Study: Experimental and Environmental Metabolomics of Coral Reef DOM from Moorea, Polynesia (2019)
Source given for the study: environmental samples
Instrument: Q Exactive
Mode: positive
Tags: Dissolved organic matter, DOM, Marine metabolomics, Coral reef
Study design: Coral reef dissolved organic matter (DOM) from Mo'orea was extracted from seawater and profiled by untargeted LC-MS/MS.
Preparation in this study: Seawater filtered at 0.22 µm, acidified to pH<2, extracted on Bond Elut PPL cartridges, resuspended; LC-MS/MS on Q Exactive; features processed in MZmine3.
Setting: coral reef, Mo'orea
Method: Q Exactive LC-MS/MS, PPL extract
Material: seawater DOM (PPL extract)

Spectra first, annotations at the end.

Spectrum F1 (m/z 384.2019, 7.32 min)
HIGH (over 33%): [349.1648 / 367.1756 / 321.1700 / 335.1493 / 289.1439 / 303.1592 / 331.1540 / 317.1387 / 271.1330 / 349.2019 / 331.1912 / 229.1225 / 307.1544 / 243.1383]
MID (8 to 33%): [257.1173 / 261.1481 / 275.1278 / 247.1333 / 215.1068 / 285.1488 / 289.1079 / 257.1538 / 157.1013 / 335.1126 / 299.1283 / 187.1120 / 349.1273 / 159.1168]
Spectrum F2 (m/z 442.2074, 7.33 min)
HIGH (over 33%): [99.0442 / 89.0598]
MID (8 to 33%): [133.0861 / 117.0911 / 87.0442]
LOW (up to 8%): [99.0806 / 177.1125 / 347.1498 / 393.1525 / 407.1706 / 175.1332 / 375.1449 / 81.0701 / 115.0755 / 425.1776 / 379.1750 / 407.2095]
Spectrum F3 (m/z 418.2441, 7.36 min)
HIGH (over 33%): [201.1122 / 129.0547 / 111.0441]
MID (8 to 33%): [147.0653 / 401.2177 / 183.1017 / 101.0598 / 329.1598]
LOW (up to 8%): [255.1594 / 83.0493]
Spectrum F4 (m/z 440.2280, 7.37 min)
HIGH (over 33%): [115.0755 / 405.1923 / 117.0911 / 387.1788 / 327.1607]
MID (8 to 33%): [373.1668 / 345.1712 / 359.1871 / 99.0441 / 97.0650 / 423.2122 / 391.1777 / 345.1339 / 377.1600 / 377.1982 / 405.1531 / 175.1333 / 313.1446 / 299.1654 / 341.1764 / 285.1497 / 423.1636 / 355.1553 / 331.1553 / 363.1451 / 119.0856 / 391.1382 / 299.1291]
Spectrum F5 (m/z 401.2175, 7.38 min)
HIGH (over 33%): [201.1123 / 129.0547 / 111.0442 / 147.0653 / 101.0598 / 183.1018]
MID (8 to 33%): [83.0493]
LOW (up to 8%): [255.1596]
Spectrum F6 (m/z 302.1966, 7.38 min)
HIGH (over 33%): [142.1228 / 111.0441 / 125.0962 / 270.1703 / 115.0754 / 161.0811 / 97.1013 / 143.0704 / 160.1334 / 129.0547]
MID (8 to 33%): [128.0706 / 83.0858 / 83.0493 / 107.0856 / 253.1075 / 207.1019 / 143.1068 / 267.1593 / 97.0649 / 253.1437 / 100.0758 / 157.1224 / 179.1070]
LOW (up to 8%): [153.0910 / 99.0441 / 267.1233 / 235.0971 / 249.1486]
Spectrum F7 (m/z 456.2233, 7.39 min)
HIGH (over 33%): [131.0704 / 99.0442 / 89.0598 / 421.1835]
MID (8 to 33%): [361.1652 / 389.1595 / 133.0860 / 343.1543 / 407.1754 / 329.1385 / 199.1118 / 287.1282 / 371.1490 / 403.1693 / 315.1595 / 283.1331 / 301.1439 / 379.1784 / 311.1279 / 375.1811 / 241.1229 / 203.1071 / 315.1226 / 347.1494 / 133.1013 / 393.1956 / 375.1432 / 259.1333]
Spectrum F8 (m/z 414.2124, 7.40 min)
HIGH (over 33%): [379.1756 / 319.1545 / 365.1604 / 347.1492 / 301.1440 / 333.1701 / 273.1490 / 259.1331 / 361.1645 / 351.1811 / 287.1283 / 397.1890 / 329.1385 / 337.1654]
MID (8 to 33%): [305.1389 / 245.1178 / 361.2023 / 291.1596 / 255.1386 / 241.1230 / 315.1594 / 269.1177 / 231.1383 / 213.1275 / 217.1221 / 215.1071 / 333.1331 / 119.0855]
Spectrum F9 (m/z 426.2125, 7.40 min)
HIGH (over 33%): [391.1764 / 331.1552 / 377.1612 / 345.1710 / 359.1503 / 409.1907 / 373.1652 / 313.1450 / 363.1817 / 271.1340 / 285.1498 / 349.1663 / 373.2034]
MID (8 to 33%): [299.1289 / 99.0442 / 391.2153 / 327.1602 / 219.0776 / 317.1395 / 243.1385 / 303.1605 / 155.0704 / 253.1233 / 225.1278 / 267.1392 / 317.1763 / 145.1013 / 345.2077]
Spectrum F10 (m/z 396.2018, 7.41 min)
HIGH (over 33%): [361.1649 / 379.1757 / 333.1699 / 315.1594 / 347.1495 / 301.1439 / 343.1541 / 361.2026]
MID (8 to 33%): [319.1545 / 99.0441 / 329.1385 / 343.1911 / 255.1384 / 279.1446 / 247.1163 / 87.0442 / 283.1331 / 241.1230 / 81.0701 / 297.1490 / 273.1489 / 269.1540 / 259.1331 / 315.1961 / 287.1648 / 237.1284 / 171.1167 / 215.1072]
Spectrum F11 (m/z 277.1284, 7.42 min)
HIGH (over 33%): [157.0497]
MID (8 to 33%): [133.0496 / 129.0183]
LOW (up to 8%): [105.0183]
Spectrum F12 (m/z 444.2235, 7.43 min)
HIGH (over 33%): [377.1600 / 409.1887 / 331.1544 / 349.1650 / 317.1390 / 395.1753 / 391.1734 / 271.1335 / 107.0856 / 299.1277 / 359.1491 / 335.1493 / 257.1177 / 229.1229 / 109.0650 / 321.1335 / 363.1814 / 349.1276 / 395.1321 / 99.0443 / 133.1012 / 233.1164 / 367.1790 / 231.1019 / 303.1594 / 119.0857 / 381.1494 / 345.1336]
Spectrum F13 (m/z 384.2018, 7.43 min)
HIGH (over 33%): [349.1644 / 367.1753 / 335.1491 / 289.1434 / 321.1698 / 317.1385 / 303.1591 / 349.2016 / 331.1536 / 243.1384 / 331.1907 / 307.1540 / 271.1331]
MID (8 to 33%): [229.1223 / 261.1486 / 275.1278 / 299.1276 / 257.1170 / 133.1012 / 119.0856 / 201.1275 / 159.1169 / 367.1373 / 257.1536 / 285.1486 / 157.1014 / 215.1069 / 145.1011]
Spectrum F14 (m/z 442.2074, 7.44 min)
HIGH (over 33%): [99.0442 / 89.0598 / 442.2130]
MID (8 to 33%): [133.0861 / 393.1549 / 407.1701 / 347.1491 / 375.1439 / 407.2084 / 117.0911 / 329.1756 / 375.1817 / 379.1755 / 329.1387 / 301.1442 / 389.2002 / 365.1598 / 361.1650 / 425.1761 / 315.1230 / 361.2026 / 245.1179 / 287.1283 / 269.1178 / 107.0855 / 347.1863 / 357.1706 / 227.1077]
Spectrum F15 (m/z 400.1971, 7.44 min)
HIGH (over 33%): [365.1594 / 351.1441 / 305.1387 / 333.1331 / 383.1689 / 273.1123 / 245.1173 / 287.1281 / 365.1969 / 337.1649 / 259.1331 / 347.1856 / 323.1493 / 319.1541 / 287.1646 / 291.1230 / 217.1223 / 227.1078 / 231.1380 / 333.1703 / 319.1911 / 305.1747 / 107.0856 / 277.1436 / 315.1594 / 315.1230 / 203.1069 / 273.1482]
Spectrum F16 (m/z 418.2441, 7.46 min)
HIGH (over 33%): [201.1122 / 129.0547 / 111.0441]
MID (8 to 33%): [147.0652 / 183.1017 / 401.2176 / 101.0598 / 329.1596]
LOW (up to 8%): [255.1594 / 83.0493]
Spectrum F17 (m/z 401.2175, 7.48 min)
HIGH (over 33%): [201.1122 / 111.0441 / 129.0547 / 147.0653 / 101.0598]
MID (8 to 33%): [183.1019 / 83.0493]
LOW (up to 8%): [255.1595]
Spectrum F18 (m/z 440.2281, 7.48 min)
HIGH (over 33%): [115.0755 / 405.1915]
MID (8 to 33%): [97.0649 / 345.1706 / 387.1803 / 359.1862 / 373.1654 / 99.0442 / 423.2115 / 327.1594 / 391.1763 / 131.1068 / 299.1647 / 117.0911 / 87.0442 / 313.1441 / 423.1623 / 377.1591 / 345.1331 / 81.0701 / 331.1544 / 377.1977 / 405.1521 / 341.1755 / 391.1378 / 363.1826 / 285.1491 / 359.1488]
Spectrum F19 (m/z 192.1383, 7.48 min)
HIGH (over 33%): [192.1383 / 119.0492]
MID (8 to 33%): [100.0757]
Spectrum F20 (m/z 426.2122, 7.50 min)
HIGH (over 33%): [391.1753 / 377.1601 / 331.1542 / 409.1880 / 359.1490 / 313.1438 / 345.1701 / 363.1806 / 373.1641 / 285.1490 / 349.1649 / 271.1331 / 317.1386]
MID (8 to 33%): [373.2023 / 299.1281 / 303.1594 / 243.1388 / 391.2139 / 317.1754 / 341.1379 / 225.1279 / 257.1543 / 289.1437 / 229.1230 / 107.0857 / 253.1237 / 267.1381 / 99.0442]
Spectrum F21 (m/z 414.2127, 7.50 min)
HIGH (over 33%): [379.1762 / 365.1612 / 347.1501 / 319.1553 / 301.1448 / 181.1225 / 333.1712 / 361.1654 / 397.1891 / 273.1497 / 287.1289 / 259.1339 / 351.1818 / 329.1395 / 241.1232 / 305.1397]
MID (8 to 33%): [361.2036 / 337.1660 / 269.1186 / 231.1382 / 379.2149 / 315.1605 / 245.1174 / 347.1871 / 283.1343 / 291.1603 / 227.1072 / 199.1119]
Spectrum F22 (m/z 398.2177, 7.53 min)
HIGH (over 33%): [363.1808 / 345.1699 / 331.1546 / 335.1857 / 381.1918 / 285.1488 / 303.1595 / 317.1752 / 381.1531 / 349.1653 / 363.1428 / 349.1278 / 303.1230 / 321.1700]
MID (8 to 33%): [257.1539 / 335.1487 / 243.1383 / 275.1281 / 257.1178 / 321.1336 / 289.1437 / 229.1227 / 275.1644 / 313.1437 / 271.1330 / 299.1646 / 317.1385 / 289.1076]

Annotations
F1 (384.2019): C19H30NO7+; most likely C19H26O7 as [M+NH4]+. No structure assigned.
F2 (442.2074): C21H32NO9+; most likely C21H28O9 as [M+NH4]+. No structure assigned.
F3 (418.2441): Tentative: (AA-BD)2 cylic (C20H32O8, [M+NH4]+), O=C1CCCCC(=O)OCCCCOC(=O)CCCCC(=O)OCCCCO1, or a close isomer.
F4 (440.2280): C22H34NO8+; most likely C22H30O8 as [M+NH4]+. No structure assigned.
F5 (401.2175): The ion is C20H33O8+.
F6 (302.1966): The ion is C15H28NO5+.
F7 (456.2233): C22H34NO9+; most likely C22H30O9 as [M+NH4]+. No structure assigned.
Chance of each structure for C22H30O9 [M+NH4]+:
COC1C(=O)OC2OC34C(=O)OC5CC(C(C)(C)C)C21C53CC1OC(O)C(C)C14OC: 0.15
none of these: 0.85
F8 (414.2124): C20H32NO8+; most likely C20H28O8 as [M+NH4]+. No structure assigned.
F9 (426.2125): C21H32NO8+; most likely C21H28O8 as [M+NH4]+. No structure assigned.
F10 (396.2018): C20H30NO7+; most likely C20H26O7 as [M+NH4]+. No structure assigned.
F11 (277.1284): C12H20O7, seen as [M+H]+. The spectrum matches Triethyl citrate, CCOC(=O)CC(O)(CC(=O)OCC)C(=O)OCC (MSI level 2).
F12 (444.2235): C21H34NO9+; most likely C21H30O9 as [M+NH4]+. No structure assigned.
F13 (384.2018): C19H30NO7+; most likely C19H26O7 as [M+NH4]+. No structure assigned.
F14 (442.2074): C21H32NO9+; most likely C21H28O9 as [M+NH4]+. No structure assigned.
F15 (400.1971): C19H30NO8+; most likely C19H26O8 as [M+NH4]+. No structure assigned.
F16 (418.2441): Formula C20H32O8, ion [M+NH4]+. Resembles (AA-BD)2 cylic (O=C1CCCCC(=O)OCCCCOC(=O)CCCCC(=O)OCCCCO1) but not peak for peak; possibly an isomer.
F17 (401.2175): The ion is C20H33O8+.
F18 (440.2281): C22H34NO8+; most likely C22H30O8 as [M+NH4]+. No structure assigned.
F19 (192.1383): [M+H]+ of C12H17NO: DEET, CCN(CC)C(=O)c1cccc(C)c1.
Chance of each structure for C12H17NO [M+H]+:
DEET, CCN(CC)C(=O)c1cccc(C)c1: 0.94
none of these: 0.06
F20 (426.2122): C21H32NO8+; most likely C21H28O8 as [M+NH4]+. No structure assigned.
F21 (414.2127): C20H32NO8+; most likely C20H28O8 as [M+NH4]+. No structure assigned.
F22 (398.2177): C20H32NO7+; most likely C20H28O7 as [M+NH4]+. No structure assigned.
